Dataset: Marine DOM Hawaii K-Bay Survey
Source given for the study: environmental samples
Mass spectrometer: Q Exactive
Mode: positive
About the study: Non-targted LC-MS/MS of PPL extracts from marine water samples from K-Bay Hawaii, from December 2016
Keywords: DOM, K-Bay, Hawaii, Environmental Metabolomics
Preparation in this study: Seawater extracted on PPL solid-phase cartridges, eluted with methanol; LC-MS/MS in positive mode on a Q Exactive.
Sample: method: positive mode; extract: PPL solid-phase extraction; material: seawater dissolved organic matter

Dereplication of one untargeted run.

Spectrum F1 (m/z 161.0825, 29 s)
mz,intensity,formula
161.082,100,precursor
120.056,69,C6H6N3+
93.045,35,C5H5N2+
96.045,12,
121.064,11,C6H7N3+•
119.060,10,C7H7N2+
134.071,9,C7H8N3+
95.060,7,C5H7N2+
84.979,5,
Call: The ion is C8H9N4+.

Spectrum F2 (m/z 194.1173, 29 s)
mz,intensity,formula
194.118,100,precursor
135.044,56,C8H7O2+
136.047,6,
107.049,5,C7H7O+
188.924,3,
171.038,3,
153.028,3,
170.973,2,
Call: The ion is C11H16NO2+.

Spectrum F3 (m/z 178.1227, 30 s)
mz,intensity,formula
178.123,100,precursor
119.049,45,C8H7O+
91.054,15,C7H7+
120.053,6,
172.952,4,
155.975,3,
129.953,1,
154.942,1,
92.058,1,
Call: The ion is C11H16NO+.

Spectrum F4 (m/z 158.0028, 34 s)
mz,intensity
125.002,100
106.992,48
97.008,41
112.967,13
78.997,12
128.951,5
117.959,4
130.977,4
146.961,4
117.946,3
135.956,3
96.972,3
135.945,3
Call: Unassigned.

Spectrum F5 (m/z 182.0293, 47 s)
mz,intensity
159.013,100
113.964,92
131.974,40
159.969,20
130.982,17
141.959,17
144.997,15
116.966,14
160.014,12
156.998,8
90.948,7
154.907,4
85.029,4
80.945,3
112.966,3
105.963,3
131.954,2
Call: Unassigned.

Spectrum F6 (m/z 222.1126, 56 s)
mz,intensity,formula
222.112,100,precursor
119.049,14,C8H7O+
178.123,13,C11H16NO+
149.024,8,C8H5O3+
204.102,8,C12H14NO2+
176.981,8,
199.997,7,
164.070,6,C9H10NO2+
205.097,6,
91.054,6,C7H7+
135.044,5,C8H7O2+
120.081,5,C8H10N+
86.096,5,C5H12N+
85.028,5,C4H5O2+
178.970,5,
99.044,4,C5H7O2+
87.044,4,C4H7O2+
178.086,4,C10H12NO2+
163.038,4,
136.075,3,C8H10NO+
174.094,3,
176.107,3,C11H14NO+
Call: Likely formula C12H15NO3 ([M+H]+, ion C12H16NO3+).

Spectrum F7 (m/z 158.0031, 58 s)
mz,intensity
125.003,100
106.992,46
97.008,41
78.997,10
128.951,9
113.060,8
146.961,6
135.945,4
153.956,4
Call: Not annotated.

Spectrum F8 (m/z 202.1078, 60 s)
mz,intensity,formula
202.107,100,precursor
185.081,74,C9H13O4+
86.097,73,C5H12N+
149.060,53,C9H9O2+
121.065,36,C8H9O+
112.076,36,C6H10NO+
139.075,35,C8H11O2+
167.070,24,C9H11O3+
125.060,23,C7H9O2+
128.071,21,C6H10NO2+
85.029,20,C4H5O2+
84.045,19,C4H6NO+
142.086,18,C7H12NO2+
83.049,16,C5H7O+
99.044,15,C5H7O2+
111.044,15,C6H7O2+
107.049,14,C7H7O+
97.064,13,C6H9O+
193.029,12,
98.060,12,C5H8NO+
184.970,11,
97.008,11,
Call: The ion is C9H16NO4+.

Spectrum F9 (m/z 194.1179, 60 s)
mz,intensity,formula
194.118,100,precursor
135.044,55,C8H7O2+
89.060,50,
133.086,13,
107.049,6,C7H7O+
136.048,5,
171.027,5,
170.973,3,
86.097,3,C5H12N+
121.065,3,C8H9O+
151.097,3,
141.970,3,
149.061,3,C9H9O2+
107.070,2,
176.107,2,
167.070,2,
136.076,2,
163.087,2,
95.049,2,
176.070,1,
139.076,1,
153.016,1,
Call: The ion is C11H16NO2+.

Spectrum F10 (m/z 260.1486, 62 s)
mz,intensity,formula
86.097,100,C5H12N+
219.134,80,
85.029,55,C4H5O2+
99.044,54,C5H7O2+
172.043,49,
243.046,36,
260.146,33,
140.071,26,C7H10NO2+
243.135,25,
148.061,20,C5H10NO4+
237.909,20,
84.044,19,C4H6NO+
205.123,19,
84.081,18,C5H10N+
201.124,17,
125.071,16,
98.060,16,C5H8NO+
128.070,16,C6H10NO2+
152.071,15,
95.049,9,C6H7O+
132.102,9,C6H14NO2+
126.055,9,C6H8NO2+
Call: acylcarnitine; CAR 5:1;O; C12H21NO5; [M+H]+.

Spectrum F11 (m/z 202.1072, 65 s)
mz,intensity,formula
202.107,100,precursor
86.097,53,C5H12N+
185.081,45,C9H13O4+
149.060,32,C9H9O2+
121.065,24,C8H9O+
139.075,20,C8H11O2+
167.070,19,C9H11O3+
128.071,14,C6H10NO2+
85.029,14,C4H5O2+
125.060,13,C7H9O2+
84.045,13,C4H6NO+
111.044,12,C6H7O2+
99.044,11,C5H7O2+
83.049,10,C5H7O+
142.086,10,C7H12NO2+
193.029,8,
97.065,8,C6H9O+
97.008,8,
107.049,7,C7H7O+
98.060,7,C5H8NO+
184.969,6,
110.060,6,C6H8NO+
Call: The ion is C9H16NO4+.

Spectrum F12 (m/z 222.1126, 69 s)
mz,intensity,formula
222.113,100,precursor
178.123,20,C11H16NO+
119.049,17,C8H7O+
199.997,13,
204.102,12,C12H14NO2+
176.981,11,
205.098,11,
149.024,10,C8H5O3+
85.029,8,C4H5O2+
87.044,7,C4H7O2+
120.081,7,C8H10N+
99.044,6,C5H7O2+
163.039,6,C9H7O3+
158.081,6,C7H12NO3+
176.108,6,C11H14NO+
135.044,6,C8H7O2+
91.054,5,C7H7+
178.086,5,C10H12NO2+
101.060,5,C5H9O2+
163.074,4,
206.081,4,C11H12NO3+
75.044,4,C3H7O2+
Call: The ion is C12H16NO3+.

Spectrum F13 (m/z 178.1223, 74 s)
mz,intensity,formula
178.122,100,precursor
119.049,42,C8H7O+
91.054,15,C7H7+
89.060,5,
120.052,4,
87.044,3,
153.050,3,
85.028,3,
128.950,2,
88.021,2,
105.070,2,C8H9+
172.952,2,
161.070,1,
133.065,1,
136.076,1,
155.975,1,
Call: The ion is C11H16NO+.

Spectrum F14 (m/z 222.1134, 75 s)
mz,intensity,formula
222.112,100,precursor
178.123,19,C11H16NO+
119.049,18,C8H7O+
176.981,13,
199.996,11,
204.103,11,C12H14NO2+
149.024,10,C8H5O3+
205.099,8,
163.039,8,C9H7O3+
135.044,7,C8H7O2+
87.044,5,C4H7O2+
99.044,5,C5H7O2+
117.055,5,C5H9O3+
120.081,5,C8H10N+
91.054,5,C7H7+
162.091,4,C10H12NO+
85.028,4,C4H5O2+
177.054,4,C10H9O3+
179.082,4,
205.029,4,
178.971,2,
176.071,2,C10H10NO2+
Call: The ion is C12H16NO3+.

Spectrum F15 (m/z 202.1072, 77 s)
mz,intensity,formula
185.081,100,C9H13O4+
149.060,70,C9H9O2+
121.065,49,C8H9O+
202.107,40,precursor
167.070,35,C9H11O3+
139.075,34,C8H11O2+
84.045,28,C4H6NO+
193.029,28,
85.029,24,C4H5O2+
128.071,22,C6H10NO2+
125.060,21,C7H9O2+
111.044,20,C6H7O2+
107.049,15,C7H7O+
126.055,15,C6H8NO2+
97.065,14,C6H9O+
175.018,13,
97.008,13,
186.085,13,
184.970,13,
99.044,12,C5H7O2+
142.086,12,C7H12NO2+
83.049,11,C5H7O+
Call: The ion is C9H16NO4+.

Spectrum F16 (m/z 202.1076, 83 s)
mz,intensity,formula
185.081,100,C9H13O4+
149.060,77,C9H9O2+
121.065,52,C8H9O+
202.107,43,precursor
139.075,39,C8H11O2+
167.070,34,C9H11O3+
84.045,33,C4H6NO+
125.060,28,C7H9O2+
193.029,26,
85.029,21,C4H5O2+
111.044,18,C6H7O2+
128.071,17,C6H10NO2+
126.055,17,C6H8NO2+
99.044,17,C5H7O2+
142.086,16,C7H12NO2+
75.045,15,C3H7O2+
107.049,15,C7H7O+
83.049,14,C5H7O+
97.065,14,C6H9O+
98.060,13,C5H8NO+
186.085,13,
175.018,13,
Call: The ion is C9H16NO4+.

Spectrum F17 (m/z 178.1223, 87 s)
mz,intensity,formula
178.122,100,precursor
119.049,45,C8H7O+
91.054,14,C7H7+
120.053,6,
87.044,4,
105.070,2,C8H9+
88.022,2,
133.101,2,
85.028,2,
151.075,1,
136.075,1,
172.952,1,
134.096,1,
133.064,1,
Call: The ion is C11H16NO+.

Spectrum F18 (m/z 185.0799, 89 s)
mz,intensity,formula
121.065,100,C8H9O+
84.960,77,
149.060,59,C9H9O2+
139.075,44,C8H11O2+
85.029,42,C4H5O2+
117.980,34,
107.049,30,C7H7O+
93.070,28,C7H9+
185.080,28,precursor
125.060,26,C7H9O2+
79.054,25,C6H7+
167.071,23,C9H11O3+
116.972,17,
97.065,17,C6H9O+
143.997,16,
168.102,16,
126.055,16,
111.044,14,C6H7O2+
144.066,13,
98.060,13,
111.081,13,C7H11O+
174.985,12,
Call: The ion is C9H13O4+.

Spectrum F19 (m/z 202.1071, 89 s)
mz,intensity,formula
185.081,100,C9H13O4+
149.060,72,C9H9O2+
121.065,52,C8H9O+
139.075,41,C8H11O2+
202.107,36,precursor
167.071,33,C9H11O3+
84.045,25,C4H6NO+
125.060,22,C7H9O2+
85.029,21,C4H5O2+
128.071,19,C6H10NO2+
107.049,15,C7H7O+
111.044,14,C6H7O2+
186.084,14,
99.044,14,C5H7O2+
184.970,12,
126.055,12,C6H8NO2+
93.070,12,C7H9+
142.086,12,C7H12NO2+
83.049,12,C5H7O+
75.044,12,C3H7O2+
97.065,11,C6H9O+
124.076,9,C7H10NO+
Call: The ion is C9H16NO4+.

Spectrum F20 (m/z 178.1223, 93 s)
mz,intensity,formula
178.122,100,precursor
119.049,45,C8H7O+
91.054,13,C7H7+
120.053,4,
133.065,2,C9H9O+
88.021,2,
87.044,2,
85.028,2,
105.070,1,
136.075,1,
92.057,1,
99.044,1,
117.055,1,
133.101,1,
137.060,1,
Call: The ion is C11H16NO+.
